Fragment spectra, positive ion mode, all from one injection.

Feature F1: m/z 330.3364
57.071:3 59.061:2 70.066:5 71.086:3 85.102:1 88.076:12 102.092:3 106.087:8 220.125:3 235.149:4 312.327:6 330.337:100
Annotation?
The ion is C20H44NO2+. Confidence 1.00. Observed at 97 s.
Fragment ions: 57.071 C4H9+; 71.086 C5H11+; 85.102 C6H13+; 312.327 C20H42NO+ (H2O lost); 330.337 C20H44NO2+ precursor

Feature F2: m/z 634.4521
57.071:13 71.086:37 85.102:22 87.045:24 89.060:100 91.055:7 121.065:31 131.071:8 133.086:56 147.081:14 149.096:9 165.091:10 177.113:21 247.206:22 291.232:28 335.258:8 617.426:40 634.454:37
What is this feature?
The ion is C33H64NO10+. Confidence 1.00. Observed at 97 s.
Fragment ions: 57.071 C4H9+; 71.086 C5H11+; 85.102 C6H13+; 87.045 C4H7O2+; 89.060 C4H9O2+; 91.055 C7H7+; 121.065 C8H9O+; 131.071 C6H11O3+; 133.086 C6H13O3+; 147.081 C10H11O+; 149.096 C10H13O+; 165.091 C10H13O2+; 177.113 C8H17O4+; 247.206 C17H27O+; 291.232 C19H31O2+; 617.426 C33H61O10+ (NH3 lost); 634.454 C33H64NO10+ precursor

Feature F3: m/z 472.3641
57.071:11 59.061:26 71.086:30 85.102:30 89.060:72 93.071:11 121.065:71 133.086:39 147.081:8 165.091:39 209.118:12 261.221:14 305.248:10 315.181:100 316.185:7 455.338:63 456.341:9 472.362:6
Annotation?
Ion C26H50NO6+, likely [M+NH4]+ of C26H46O6; structure open. Confidence 0.74. Observed at 98 s.
Fragment ions: 57.071 C4H9+; 71.086 C5H11+; 85.102 C6H13+; 93.071 C7H9+; 121.065 C8H9O+; 147.081 C10H11O+; 165.091 C10H13O2+; 209.118 C12H17O3+; 315.181 C16H27O6+; 455.338 C26H47O6+ (NH3 lost); 472.362 C26H50NO6+ precursor

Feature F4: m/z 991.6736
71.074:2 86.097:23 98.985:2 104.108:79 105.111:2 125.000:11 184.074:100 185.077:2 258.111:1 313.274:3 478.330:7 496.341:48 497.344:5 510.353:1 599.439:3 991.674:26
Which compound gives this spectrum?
The ion is C48H101N2O14P2+. Likely class: Glycerophospholipids. Confidence 0.98. Observed at 100 s.
Fragment ions: 86.097 C5H12N+; 104.108 C5H14NO+; 125.000 C2H6O4P+; 184.074 C5H15NO4P+; 478.330 C24H49NO6P+; 991.674 C48H101N2O14P2+ precursor

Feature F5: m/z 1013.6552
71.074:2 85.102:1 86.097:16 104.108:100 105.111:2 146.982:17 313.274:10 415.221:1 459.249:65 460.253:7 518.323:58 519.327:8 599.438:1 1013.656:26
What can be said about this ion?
The ion is C48H100N2NaO14P2+. Likely class: Glycerophospholipids. Confidence 0.99. Observed at 102 s.
Fragment ions: 86.097 C5H12N+; 104.108 C5H14NO+; 146.982 C2H5NaO4P+; 313.274 C19H37O3+; 1013.656 C48H100N2NaO14P2+ precursor

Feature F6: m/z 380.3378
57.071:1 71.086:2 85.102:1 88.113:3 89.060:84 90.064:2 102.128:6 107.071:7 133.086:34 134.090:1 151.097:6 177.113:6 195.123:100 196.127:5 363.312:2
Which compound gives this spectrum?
The ion is C20H46NO5+. Likely class: Organooxygen compounds. Confidence 0.99. Observed at 103 s.
Fragment ions: 107.071 C4H11O3+; 151.097 C6H15O4+; 195.123 C8H19O5+

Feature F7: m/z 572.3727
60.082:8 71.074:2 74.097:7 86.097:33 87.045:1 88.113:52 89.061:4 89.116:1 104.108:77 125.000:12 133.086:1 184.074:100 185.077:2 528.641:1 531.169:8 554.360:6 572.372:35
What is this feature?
Lipid: LPC 22:4 (C30H54NO7P, [M+H]+). Observed at 104 s.
Fragment ions: 60.082 C3H10N+; 74.097 C4H12N+; 86.097 C5H12N+; 88.113 C5H14N+; 104.108 C5H14NO+; 125.000 C2H6O4P+; 184.074 C5H15NO4P+; 572.372 C30H55NO7P+ precursor

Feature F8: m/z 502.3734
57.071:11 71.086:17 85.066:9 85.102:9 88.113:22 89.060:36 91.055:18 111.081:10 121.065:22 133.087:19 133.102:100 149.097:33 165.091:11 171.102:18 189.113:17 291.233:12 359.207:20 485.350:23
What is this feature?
The ion is C27H52NO7+. Confidence 0.93. Observed at 105 s.
Fragment ions: 57.071 C4H9+; 71.086 C5H11+; 85.066 C5H9O+; 85.102 C6H13+; 91.055 C7H7+; 111.081 C7H11O+; 121.065 C8H9O+; 133.102 C10H13+; 149.097 C10H13O+; 165.091 C10H13O2+; 171.102 C9H15O3+; 189.113 C9H17O4+; 359.207 C18H31O7+; 485.350 C27H49O7+ (NH3 lost)

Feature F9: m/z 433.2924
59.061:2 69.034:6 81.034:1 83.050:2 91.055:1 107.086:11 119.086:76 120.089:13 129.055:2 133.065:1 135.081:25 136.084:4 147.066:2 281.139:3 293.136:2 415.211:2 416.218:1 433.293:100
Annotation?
Ion C24H42NaO5+, likely [M+Na]+ of C24H42O5; structure open. Another ion of the same compound would help confirm this. Confidence 0.91. Observed at 105 s.
Fragment ions: 69.034 C4H5O+; 107.086 C8H11+; 119.086 C9H11+; 135.081 C9H11O+; 433.293 C24H42NaO5+ precursor

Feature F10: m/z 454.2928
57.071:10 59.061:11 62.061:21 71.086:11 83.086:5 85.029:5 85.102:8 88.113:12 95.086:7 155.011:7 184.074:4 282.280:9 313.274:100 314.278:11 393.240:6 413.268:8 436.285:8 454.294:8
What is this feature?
lysophosphatidylethanolamine; LPE 16:0; C21H44NO7P; [M+H]+. Branching and the place of the chain on the backbone are not determined. Observed at 107 s.
Fragment ions: 57.071 C4H9+; 62.061 C2H8NO+; 71.086 C5H11+; 83.086 C6H11+; 85.029 C4H5O2+; 85.102 C6H13+; 88.113 C5H14N+; 95.086 C7H11+; 155.011 C3H8O5P+; 282.280 C18H36NO+; 313.274 C19H37O3+; 393.240 C19H38O6P+ (C2H7NO lost); 413.268 C19H42O7P+ (C2H3N lost); 436.285 C21H43NO6P+ (H2O lost); 454.294 C21H45NO7P+ precursor

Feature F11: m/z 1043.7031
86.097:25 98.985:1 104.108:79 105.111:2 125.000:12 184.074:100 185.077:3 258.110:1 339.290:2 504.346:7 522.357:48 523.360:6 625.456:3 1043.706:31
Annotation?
The ion is C52H105N2O14P2+. Likely class: Glycerophospholipids. Confidence 0.99. Observed at 107 s.
Fragment ions: 86.097 C5H12N+; 104.108 C5H14NO+; 125.000 C2H6O4P+; 184.074 C5H15NO4P+; 504.346 C26H51NO6P+; 1043.706 C52H105N2O14P2+ precursor

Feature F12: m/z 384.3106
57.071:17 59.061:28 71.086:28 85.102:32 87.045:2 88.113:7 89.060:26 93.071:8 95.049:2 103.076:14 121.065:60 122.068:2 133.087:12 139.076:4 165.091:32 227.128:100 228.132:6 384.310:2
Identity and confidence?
The ion is C22H42NO4+. Confidence 1.00. Observed at 107 s.
Fragment ions: 57.071 C4H9+; 71.086 C5H11+; 85.102 C6H13+; 93.071 C7H9+; 103.076 C5H11O2+; 121.065 C8H9O+; 165.091 C10H13O2+; 227.128 C12H19O4+; 384.310 C22H42NO4+ precursor

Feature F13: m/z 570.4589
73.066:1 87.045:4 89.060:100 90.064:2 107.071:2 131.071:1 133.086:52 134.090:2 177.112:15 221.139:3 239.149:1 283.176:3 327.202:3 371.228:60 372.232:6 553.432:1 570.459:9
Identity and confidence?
Ion C29H64NO9+, likely [M+NH4]+ of C29H60O9; structure open. Likely class: Organooxygen compounds. Confidence 0.96. Observed at 108 s.
Fragment ions: 87.045 C4H7O2+; 89.060 C4H9O2+; 133.086 C6H13O3+; 177.112 C8H17O4+; 371.228 C16H35O9+; 570.459 C29H64NO9+ precursor
Possible structures for C29H60O9 [M+NH4]+ (probability): 0.26 CCCCCCCCCCCC(C)OCCOCCOCCOCCOCCOCCOCCOCCO; 0.14 CCCCCCCCCCCCCOCCOCCOCCOCCOCCOCCOCCOCCO; 0.04 CCCCCCCCCCC(CC)OCCOCCOCCOCCOCCOCCOCCOCCO (in silico); 0.03 CCCCCCC(CCCCCC)OCCOCCOCCOCCOCCOCCOCCOCCO (in silico); 0.53 something else

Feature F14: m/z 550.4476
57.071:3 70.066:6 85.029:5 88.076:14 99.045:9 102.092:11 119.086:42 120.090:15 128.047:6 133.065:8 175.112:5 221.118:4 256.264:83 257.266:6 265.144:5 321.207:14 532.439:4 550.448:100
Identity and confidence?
Ion C33H60NO5+; neutral C33H59NO5, RDBE 5; structure open. Observed at 109 s.
Fragment ions: 70.066 C4H8N+; 85.029 C4H5O2+; 88.076 C4H10NO+; 99.045 C5H7O2+; 102.092 C5H12NO+; 119.086 C9H11+; 133.065 C9H9O+; 175.112 C12H15O+; 221.118 C13H17O3+; 256.264 C16H34NO+; 265.144 C15H21O4+; 321.207 C19H29O4+; 532.439 C33H58NO4+ (H2O lost); 550.448 C33H60NO5+ precursor

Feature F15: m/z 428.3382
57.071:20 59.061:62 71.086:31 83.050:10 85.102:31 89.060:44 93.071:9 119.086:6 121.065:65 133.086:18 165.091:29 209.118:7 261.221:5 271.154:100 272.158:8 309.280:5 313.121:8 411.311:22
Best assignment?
Ion C24H46NO5+, likely [M+NH4]+ of C24H42O5; structure open. Confidence 0.98. Observed at 110 s.
Fragment ions: 57.071 C4H9+; 71.086 C5H11+; 83.050 C5H7O+; 85.102 C6H13+; 93.071 C7H9+; 119.086 C9H11+; 121.065 C8H9O+; 165.091 C10H13O2+; 209.118 C12H17O3+; 271.154 C14H23O5+; 309.280 C20H37O2+; 411.311 C24H43O5+ (NH3 lost)

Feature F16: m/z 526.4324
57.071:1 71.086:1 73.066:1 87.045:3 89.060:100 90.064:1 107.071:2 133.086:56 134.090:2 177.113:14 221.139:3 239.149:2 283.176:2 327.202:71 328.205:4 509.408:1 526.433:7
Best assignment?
Ion C27H60NO8+, likely [M+NH4]+ of C27H56O8; structure open. Confidence 0.99. Observed at 111 s.
Fragment ions: 327.202 C14H31O8+; 526.433 C27H60NO8+ precursor
Possible structures for C27H56O8 [M+NH4]+ (probability): 0.19 CCCCCCCCCCCCCOCCOCCOCCOCCOCCOCCOCCO; 0.10 CCCCCCCCCCCC(C)OCCOCCOCCOCCOCCOCCOCCO (in silico); 0.71 something else

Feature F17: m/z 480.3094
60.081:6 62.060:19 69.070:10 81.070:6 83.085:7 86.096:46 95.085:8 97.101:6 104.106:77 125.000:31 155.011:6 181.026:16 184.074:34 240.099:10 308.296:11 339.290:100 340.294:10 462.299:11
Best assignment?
The ion is C23H47NO7P+. Confidence 1.00. Observed at 111 s.
Fragment ions: 60.081 C3H10N+; 62.060 C2H8NO+; 69.070 C5H9+; 81.070 C6H9+; 83.085 C6H11+; 86.096 C5H12N+; 125.000 C2H6O4P+; 155.011 C3H8O5P+; 181.026 C5H10O5P+; 184.074 C5H15NO4P+; 308.296 C20H38NO+; 339.290 C21H39O3+; 462.299 C23H45NO6P+ (H2O lost)

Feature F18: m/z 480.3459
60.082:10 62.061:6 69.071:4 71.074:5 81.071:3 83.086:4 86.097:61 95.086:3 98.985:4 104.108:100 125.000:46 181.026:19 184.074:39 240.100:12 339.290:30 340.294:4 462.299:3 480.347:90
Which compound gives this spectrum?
The ion is C24H51NO6P+. Confidence 1.00. Observed at 113 s.
Fragment ions: 60.082 C3H10N+; 62.061 C2H8NO+; 69.071 C5H9+; 83.086 C6H11+; 86.097 C5H12N+; 104.108 C5H14NO+; 125.000 C2H6O4P+; 181.026 C5H10O5P+; 184.074 C5H15NO4P+; 240.100 C8H19NO5P+; 339.290 C21H39O3+; 480.347 C24H51NO6P+ precursor

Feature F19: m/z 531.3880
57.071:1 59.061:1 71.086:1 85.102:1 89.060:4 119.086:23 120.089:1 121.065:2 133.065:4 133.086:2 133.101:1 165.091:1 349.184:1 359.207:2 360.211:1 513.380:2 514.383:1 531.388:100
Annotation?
Ion C27H56NaO8+, likely [M+Na]+ of C27H56O8; structure open. Likely class: Organooxygen compounds. Another ion of the same compound would help confirm this. Confidence 0.92. Observed at 113 s.
Fragment ions: 85.102 C6H13+; 119.086 C9H11+; 121.065 C8H9O+; 133.065 C9H9O+; 165.091 C10H13O2+; 349.184 C14H30NaO8+; 359.207 C16H32NaO7+; 513.380 C27H54NaO7+ (H2O lost); 531.388 C27H56NaO8+ precursor

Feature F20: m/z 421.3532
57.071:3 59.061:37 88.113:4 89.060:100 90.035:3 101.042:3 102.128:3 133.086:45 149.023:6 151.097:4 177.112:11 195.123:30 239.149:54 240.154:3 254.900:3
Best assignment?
Ion C23H49O6+, likely [M+H]+ of C23H48O6; structure open. Likely class: Organooxygen compounds. Confidence 0.96. Observed at 121 s.
Fragment ions: 151.097 C6H15O4+; 195.123 C8H19O5+
Possible structures for C23H48O6 [M+H]+ (probability): 0.16 2-[2-[2-[2-(2-tridecoxyethoxy)ethoxy]ethoxy]ethoxy]ethanol, CCCCCCCCCCCCCOCCOCCOCCOCCOCCO; 0.08 CCCCCCCCCCCC(C)OCCOCCOCCOCCOCCO (in silico); 0.76 something else

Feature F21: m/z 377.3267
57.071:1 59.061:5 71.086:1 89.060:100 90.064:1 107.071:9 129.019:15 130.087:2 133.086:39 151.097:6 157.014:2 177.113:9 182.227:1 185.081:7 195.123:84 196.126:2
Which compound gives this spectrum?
Ion C21H45O5+, likely [M+H]+ of C21H44O5; structure open. Likely class: Organooxygen compounds. Confidence 0.97. Observed at 122 s.
Fragment ions: 107.071 C4H11O3+; 151.097 C6H15O4+; 195.123 C8H19O5+
Possible structures for C21H44O5 [M+H]+ (probability): 0.46 2-[2-[2-(2-tridecoxyethoxy)ethoxy]ethoxy]ethanol, CCCCCCCCCCCCCOCCOCCOCCOCCO; 0.03 2-[2-[2-[2-(11-methyldodecoxy)ethoxy]ethoxy]ethoxy]ethanol, CC(C)CCCCCCCCCCOCCOCCOCCOCCO; 0.51 something else

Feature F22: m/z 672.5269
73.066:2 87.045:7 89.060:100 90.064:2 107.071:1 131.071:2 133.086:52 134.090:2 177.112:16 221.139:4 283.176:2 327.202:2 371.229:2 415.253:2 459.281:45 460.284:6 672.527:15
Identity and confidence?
Ion C34H74NO11+, likely [M+NH4]+ of C34H70O11; structure open. Likely class: Organooxygen compounds. Confidence 0.93. Observed at 123 s.
Fragment ions: 87.045 C4H7O2+; 89.060 C4H9O2+; 133.086 C6H13O3+; 177.112 C8H17O4+; 459.281 C20H43O11+; 672.527 C34H74NO11+ precursor
Possible structures for C34H70O11 [M+NH4]+ (probability): 0.28 CCCCCCCCCCCCCCOCCOCCOCCOCCOCCOCCOCCOCCOCCOCCO; 0.05 CCCCCCCCCCCCC(C)OCCOCCOCCOCCOCCOCCOCCOCCOCCOCCO (in silico); 0.67 something else

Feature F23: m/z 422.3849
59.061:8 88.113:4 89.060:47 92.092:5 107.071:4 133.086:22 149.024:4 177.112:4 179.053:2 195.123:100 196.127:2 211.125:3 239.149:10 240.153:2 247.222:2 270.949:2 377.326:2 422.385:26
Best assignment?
Ion C23H52NO5+, likely [M+NH4]+ of C23H48O5; structure open. Confidence 0.91. Observed at 123 s.
Fragment ions: 195.123 C8H19O5+; 422.385 C23H52NO5+ precursor
Possible structures for C23H48O5 [M+NH4]+ (probability): 0.48 2-[2-[2-(2-pentadecoxyethoxy)ethoxy]ethoxy]ethanol, CCCCCCCCCCCCCCCOCCOCCOCCOCCO; 0.52 something else

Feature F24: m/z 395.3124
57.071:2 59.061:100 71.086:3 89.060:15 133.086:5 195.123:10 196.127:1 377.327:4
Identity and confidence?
The ion is C19H43N2O6+. Another ion of the same compound would help confirm this. Confidence 0.96. Observed at 131 s.
Fragment ions: 59.061 C2H7N2+; 89.060 C4H9O2+; 133.086 C6H13O3+; 195.123 C8H19O5+

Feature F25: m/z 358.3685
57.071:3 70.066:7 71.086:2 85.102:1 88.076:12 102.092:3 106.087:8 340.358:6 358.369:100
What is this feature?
The ion is C22H48NO2+. Confidence 1.00. Observed at 132 s.
Fragment ions: 57.071 C4H9+; 71.086 C5H11+; 85.102 C6H13+; 340.358 C22H46NO+ (H2O lost); 358.369 C22H48NO2+ precursor

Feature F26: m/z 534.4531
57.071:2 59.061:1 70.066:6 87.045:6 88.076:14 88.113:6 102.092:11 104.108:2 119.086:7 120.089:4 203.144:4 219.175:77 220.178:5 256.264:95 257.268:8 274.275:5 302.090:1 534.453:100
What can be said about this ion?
Level 4: C33H60NO4+. Observed at 134 s.
Fragment ions: 70.066 C4H8N+; 87.045 C4H7O2+; 88.076 C4H10NO+; 88.113 C5H14N+; 102.092 C5H12NO+; 119.086 C9H11+; 203.144 C14H19O+; 219.175 C15H23O+; 256.264 C16H34NO+; 274.275 C16H36NO2+; 534.453 C33H60NO4+ precursor

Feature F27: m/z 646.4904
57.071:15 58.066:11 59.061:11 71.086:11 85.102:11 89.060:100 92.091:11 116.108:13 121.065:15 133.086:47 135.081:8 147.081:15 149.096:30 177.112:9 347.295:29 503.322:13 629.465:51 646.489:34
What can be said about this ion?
Precursor ion composition C35H68NO9+; no structure assigned. Observed at 135 s.
Fragment ions: 57.071 C4H9+; 71.086 C5H11+; 85.102 C6H13+; 121.065 C8H9O+; 135.081 C9H11O+; 147.081 C10H11O+; 149.096 C10H13O+; 347.295 C23H39O2+; 629.465 C35H65O9+ (NH3 lost); 646.489 C35H68NO9+ precursor

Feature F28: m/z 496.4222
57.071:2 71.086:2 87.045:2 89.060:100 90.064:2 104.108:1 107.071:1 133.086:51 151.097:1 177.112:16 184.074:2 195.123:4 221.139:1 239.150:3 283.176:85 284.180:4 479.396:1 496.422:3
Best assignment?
Ion C26H58NO7+, likely [M+NH4]+ of C26H54O7; structure open. Confidence 0.92. Observed at 136 s.
Fragment ions: 283.176 C12H27O7+; 496.422 C26H58NO7+ precursor
Possible structures for C26H54O7 [M+NH4]+ (probability): 0.30 3,6,9,12,15,18-Hexaoxadotriacontan-1-ol, CCCCCCCCCCCCCCOCCOCCOCCOCCOCCOCCO; 0.07 CCCCCCCCCCCCC(C)OCCOCCOCCOCCOCCOCCO (in silico); 0.63 something else

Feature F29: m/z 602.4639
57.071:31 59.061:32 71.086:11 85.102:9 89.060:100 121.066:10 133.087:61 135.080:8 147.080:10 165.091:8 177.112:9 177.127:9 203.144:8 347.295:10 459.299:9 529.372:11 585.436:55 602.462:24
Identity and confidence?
Ion C33H64NO8+, likely [M+NH4]+ of C33H60O8; structure open. Likely class: Benzene and substituted derivatives. Confidence 0.92. Observed at 138 s.
Fragment ions: 57.071 C4H9+; 71.086 C5H11+; 85.102 C6H13+; 121.066 C8H9O+; 147.080 C10H11O+; 177.127 C12H17O+; 203.144 C14H19O+; 459.299 C24H43O8+; 602.462 C33H64NO8+ precursor

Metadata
Sample origin: Homo sapiens
Sample metadata: material: plasma; extract: chloroform/methanol (2:1); method: positive mode (ESI+)
Dataset: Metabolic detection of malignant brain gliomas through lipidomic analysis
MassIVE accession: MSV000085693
